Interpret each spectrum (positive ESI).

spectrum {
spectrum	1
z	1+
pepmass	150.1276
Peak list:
	87.0017 / 5
	121.0888 / 5 <C8H11N+•>
	122.0316 / 6
	128.0192 / 6
	135.1043 / 21 <C9H13N+•>
	150.1277 / 999 <precursor>
}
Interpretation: Ion formula C10H16N+; adduct and structure open. Confidence 0.98. RT = 13.4 min Collision energy 35.

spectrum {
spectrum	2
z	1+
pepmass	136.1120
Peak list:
	67.0549 / 6 <C5H7+>
	121.0889 / 16 <C8H11N+•>
	136.1120 / 999 <precursor>
}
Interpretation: Ion formula C9H14N+; adduct and structure open. Confidence 1.00. RT = 14.0 min Collision energy 35.

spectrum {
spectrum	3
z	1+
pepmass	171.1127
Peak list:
	72.0451 / 165 <C3H6NO+>
	83.0861 / 38 <C6H11+>
	89.0715 / 213 <C3H9N2O+>
	125.1074 / 639 <C7H13N2+>
	154.0859 / 14
	171.1127 / 999 <precursor>
}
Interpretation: Likely formula C8H14N2O2 ([M+H]+, ion C8H15N2O2+). Class: Carboxylic acids and derivatives. Confidence 0.85. RT = 14.4 min Collision energy 35.

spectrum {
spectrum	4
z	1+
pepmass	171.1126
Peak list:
	55.0549 / 16
	72.0451 / 153 <C3H6NO+>
	83.0862 / 48 <C6H11+>
	89.0715 / 205 <C3H9N2O+>
	125.1074 / 596 <C7H13N2+>
	130.9330 / 19
	148.9431 / 18
	154.0862 / 25 <C8H12NO2+>
	166.9536 / 12
	171.1127 / 999 <precursor>
}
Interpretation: Likely formula C8H14N2O2 ([M+H]+, ion C8H15N2O2+). Confidence 0.84. RT = 14.0 min Collision energy 35.

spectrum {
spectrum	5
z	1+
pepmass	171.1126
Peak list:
	72.0451 / 138 <C3H6NO+>
	83.0860 / 43 <C6H11+>
	89.0715 / 213 <C3H9N2O+>
	108.0811 / 17
	125.1074 / 575 <C7H13N2+>
	130.9327 / 20
	148.9433 / 24
	154.0861 / 28 <C8H12NO2+>
	171.1127 / 999 <precursor>
}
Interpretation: Likely formula C8H14N2O2 ([M+H]+, ion C8H15N2O2+). Class: Carboxylic acids and derivatives. Confidence 0.84. RT = 13.8 min Collision energy 35.

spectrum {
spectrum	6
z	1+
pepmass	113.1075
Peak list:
	56.0502 / 51 <C3H6N+>
	58.0659 / 126 <C3H8N+>
	70.0658 / 999 <C4H8N+>
	72.0815 / 87 <C4H10N+>
	79.0550 / 41
	94.0655 / 23
	96.0812 / 746 <C6H10N+>
	113.1076 / 626 <precursor>
}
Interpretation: Likely formula C6H12N2 ([M+H]+, ion C6H13N2+). Confidence 0.96. RT = 14.3 min Collision energy 35.

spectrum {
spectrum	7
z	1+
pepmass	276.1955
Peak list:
	57.0707 / 140 <C4H9+>
	161.0961 / 126 <C11H13O+>
	163.1117 / 33
	177.1274 / 102 <C12H17O+>
	178.1225 / 34
	203.1065 / 36
	217.1586 / 65 <C15H21O+>
	220.1333 / 64 <C13H18NO2+>
	233.1899 / 149 <C16H25O+>
	234.1851 / 999 <C15H24NO+>
	259.1693 / 45 <C17H23O2+>
	276.1956 / 363 <precursor>
}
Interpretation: Ion formula C17H26NO2+; adduct and structure open. Confidence 0.93. RT = 13.8 min Collision energy 35.
Chance of each structure for C17H25NO2 [M+H]+: CC(C)(C)c1cc(C2CC(=O)N2)cc(C(C)(C)C)c1O (in silico) (10%) | 3-(3,5-ditert-butyl-2-hydroxyphenyl)prop-2-enamide, CC(C)(C)c1cc(C=CC(N)=O)c(O)c(C(C)(C)C)c1 (3%) | something else (87%)

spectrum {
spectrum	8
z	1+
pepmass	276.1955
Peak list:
	57.0706 / 160 <C4H9+>
	161.0960 / 126 <C11H13O+>
	163.1117 / 35
	177.1273 / 109 <C12H17O+>
	178.1227 / 35
	203.1063 / 43 <C13H15O2+>
	217.1586 / 70 <C15H21O+>
	220.1333 / 58 <C13H18NO2+>
	233.1898 / 134 <C16H25O+>
	234.1850 / 999 <C15H24NO+>
	259.1694 / 35
	276.1955 / 379 <precursor>
}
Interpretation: Ion formula C17H26NO2+; adduct and structure open. Confidence 0.93. RT = 14.4 min Collision energy 35.
Chance of each structure for C17H25NO2 [M+H]+: CC(C)(C)c1cc(C2CC(=O)N2)cc(C(C)(C)C)c1O (in silico) (10%) | 3-(3,5-ditert-butyl-2-hydroxyphenyl)prop-2-enamide, CC(C)(C)c1cc(C=CC(N)=O)c(O)c(C(C)(C)C)c1 (3%) | something else (87%)

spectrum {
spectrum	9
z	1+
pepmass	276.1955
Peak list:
	57.0706 / 134 <C4H9+>
	161.0961 / 150 <C11H13O+>
	163.1117 / 44 <C11H15O+>
	177.1274 / 113 <C12H17O+>
	178.1226 / 27
	203.1066 / 46 <C13H15O2+>
	217.1586 / 70 <C15H21O+>
	220.1331 / 58 <C13H18NO2+>
	233.1899 / 129 <C16H25O+>
	234.1851 / 999 <C15H24NO+>
	259.1690 / 49 <C17H23O2+>
	276.1956 / 372 <precursor>
}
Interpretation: Ion formula C17H26NO2+; adduct and structure open. Confidence 0.93. RT = 14.2 min Collision energy 35.
Chance of each structure for C17H25NO2 [M+H]+: CC(C)(C)c1cc(C2CC(=O)N2)cc(C(C)(C)C)c1O (in silico) (10%) | 3-(3,5-ditert-butyl-2-hydroxyphenyl)prop-2-enamide, CC(C)(C)c1cc(C=CC(N)=O)c(O)c(C(C)(C)C)c1 (3%) | something else (87%)

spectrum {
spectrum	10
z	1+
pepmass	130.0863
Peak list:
	56.0503 / 231 <C3H6N+>
	57.0706 / 290 <C4H9+>
	74.0972 / 598 <C4H12N+>
	84.0450 / 999 <C4H6NO+>
	84.0813 / 230 <C5H10N+>
	95.9155 / 223
}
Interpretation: Likely formula C6H11NO2 ([M+H]+, ion C6H12NO2+). Confidence 0.90. RT = 14.6 min Collision energy 35.
Chance of each structure for C6H11NO2 [M+H]+: Pipecolic acid, O=C(O)C1CCCCN1 (20%) | cycloleucine, NC1(C(=O)O)CCCC1 (4%) | 2-imino-3-methylpentanoic acid, CCC(C)C(=N)C(=O)O (4%) | N-(2-methylpropyl)-2-oxoacetamide, CC(C)CNC(=O)C=O (3%) | something else (69%)

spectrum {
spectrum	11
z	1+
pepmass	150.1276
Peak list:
	88.0760 / 9
	121.0886 / 8 <C8H11N+•>
	122.0317 / 7
	135.1043 / 21 <C9H13N+•>
	146.0295 / 5
	150.1276 / 999 <precursor>
}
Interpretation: Ion formula C10H16N+; adduct and structure open. Confidence 0.97. RT = 14.0 min Collision energy 35.

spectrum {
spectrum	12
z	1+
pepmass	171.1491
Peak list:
	55.0550 / 30
	72.0451 / 418 <C3H6NO+>
	83.0860 / 109 <C6H11+>
	89.0714 / 541 <C3H9N2O+>
	108.0810 / 31
	125.1074 / 999 <C7H13N2+>
	153.1024 / 22
	154.0862 / 50
	171.1491 / 960 <precursor>
}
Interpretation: Likely formula C9H18N2O ([M+H]+, ion C9H19N2O+). Confidence 0.81. RT = 14.5 min Collision energy 35.

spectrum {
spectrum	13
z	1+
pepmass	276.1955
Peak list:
	57.0706 / 138 <C4H9+>
	161.0959 / 132 <C11H13O+>
	163.1118 / 29
	177.1273 / 105 <C12H17O+>
	178.1223 / 22
	203.1065 / 42 <C13H15O2+>
	217.1585 / 79 <C15H21O+>
	220.1329 / 53 <C13H18NO2+>
	233.1898 / 136 <C16H25O+>
	234.1849 / 999 <C15H24NO+>
	259.1687 / 47
	276.1954 / 371 <precursor>
}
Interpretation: Ion formula C17H26NO2+; adduct and structure open. Confidence 0.93. RT = 14.0 min Collision energy 35.
Chance of each structure for C17H25NO2 [M+H]+: CC(C)(C)c1cc(C2CC(=O)N2)cc(C(C)(C)C)c1O (in silico) (10%) | 3-(3,5-ditert-butyl-2-hydroxyphenyl)prop-2-enamide, CC(C)(C)c1cc(C=CC(N)=O)c(O)c(C(C)(C)C)c1 (3%) | something else (87%)

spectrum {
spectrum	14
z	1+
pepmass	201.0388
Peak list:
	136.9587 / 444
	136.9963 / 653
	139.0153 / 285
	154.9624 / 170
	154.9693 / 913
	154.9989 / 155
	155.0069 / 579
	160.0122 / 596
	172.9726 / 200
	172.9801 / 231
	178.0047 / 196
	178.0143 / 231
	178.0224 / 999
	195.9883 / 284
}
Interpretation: Unassigned. RT = 13.5 min Collision energy 35.

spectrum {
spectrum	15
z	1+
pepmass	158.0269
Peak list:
	53.0394 / 61 <C4H5+>
	72.0815 / 46
	77.0392 / 42 <C6H5+ phenyl>
	81.0341 / 20 <C5H5O+>
	95.0496 / 999 <C6H7O+>
	105.0451 / 339
	141.0004 / 606 <C6H5O2S+>
}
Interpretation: Putatively Benzenesulfonamide (C6H7NO2S, [M+H]+): N=S(=O)(O)c1ccccc1 No standard was run, so an isomer is possible. RT = 14.4 min Collision energy 35.

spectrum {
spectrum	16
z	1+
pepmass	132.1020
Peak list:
	72.0815 / 566 <C4H10N+>
	86.0969 / 317 <C5H12N+>
	90.8779 / 236
	101.8799 / 264
	132.1022 / 999 <precursor>
}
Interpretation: Ion formula C6H14NO2+; adduct and structure open. Class: Carboxylic acids and derivatives. Confidence 0.99. RT = 13.9 min Collision energy 35.

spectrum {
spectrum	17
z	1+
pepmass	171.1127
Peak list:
	72.0451 / 155 <C3H6NO+>
	83.0860 / 54 <C6H11+>
	89.0714 / 221 <C3H9N2O+>
	125.1074 / 581 <C7H13N2+>
	130.9328 / 17
	148.9433 / 30
	154.0862 / 17
	166.9539 / 14
	171.1127 / 999 <precursor>
}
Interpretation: Likely formula C8H14N2O2 ([M+H]+, ion C8H15N2O2+). Class: Carboxylic acids and derivatives. Confidence 0.84. RT = 14.2 min Collision energy 35.

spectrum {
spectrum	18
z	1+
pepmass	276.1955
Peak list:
	57.0707 / 132 <C4H9+>
	84.0814 / 25
	161.0961 / 122 <C11H13O+>
	163.1118 / 37
	177.1275 / 105 <C12H17O+>
	178.1227 / 30
	203.1068 / 35
	217.1586 / 58 <C15H21O+>
	220.1333 / 42 <C13H18NO2+>
	220.2001 / 22
	233.1898 / 129 <C16H25O+>
	234.1851 / 999 <C15H24NO+>
	259.1692 / 43 <C17H23O2+>
	276.1957 / 356 <precursor>
}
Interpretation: Ion formula C17H26NO2+; adduct and structure open. Confidence 0.93. RT = 13.6 min Collision energy 35.
Chance of each structure for C17H25NO2 [M+H]+: CC(C)(C)c1cc(C2CC(=O)N2)cc(C(C)(C)C)c1O (in silico) (10%) | 3-(3,5-ditert-butyl-2-hydroxyphenyl)prop-2-enamide, CC(C)(C)c1cc(C=CC(N)=O)c(O)c(C(C)(C)C)c1 (3%) | something else (87%)

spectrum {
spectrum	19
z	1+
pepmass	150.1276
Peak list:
	121.0887 / 7 <C8H11N+•>
	135.1043 / 18 <C9H13N+•>
	150.1277 / 999 <precursor>
}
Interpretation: Ion formula C10H16N+; adduct and structure open. Confidence 1.00. RT = 14.3 min Collision energy 35.

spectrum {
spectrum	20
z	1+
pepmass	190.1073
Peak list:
	98.0605 / 303 <C5H8NO+>
	100.0881 / 33
	116.0708 / 999 <C5H10NO2+>
	142.1638 / 33
	148.9433 / 39
	149.0235 / 105
	161.8163 / 30
	190.1074 / 441 <precursor>
}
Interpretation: Ion formula C8H16NO4+; adduct and structure open. Class: Carboxylic acids and derivatives. Confidence 1.00. RT = 13.5 min Collision energy 35.

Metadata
MS platform: Q Exactive
Preparation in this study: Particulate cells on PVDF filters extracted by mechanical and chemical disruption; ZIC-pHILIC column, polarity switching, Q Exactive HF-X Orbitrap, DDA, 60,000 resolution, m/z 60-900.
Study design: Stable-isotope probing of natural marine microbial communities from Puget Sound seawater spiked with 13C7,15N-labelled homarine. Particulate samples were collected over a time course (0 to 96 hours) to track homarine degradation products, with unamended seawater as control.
Run type: pooled QC
Method: HILIC positive mode DDA
Sample metadata: material: Marine particulate matter
Project: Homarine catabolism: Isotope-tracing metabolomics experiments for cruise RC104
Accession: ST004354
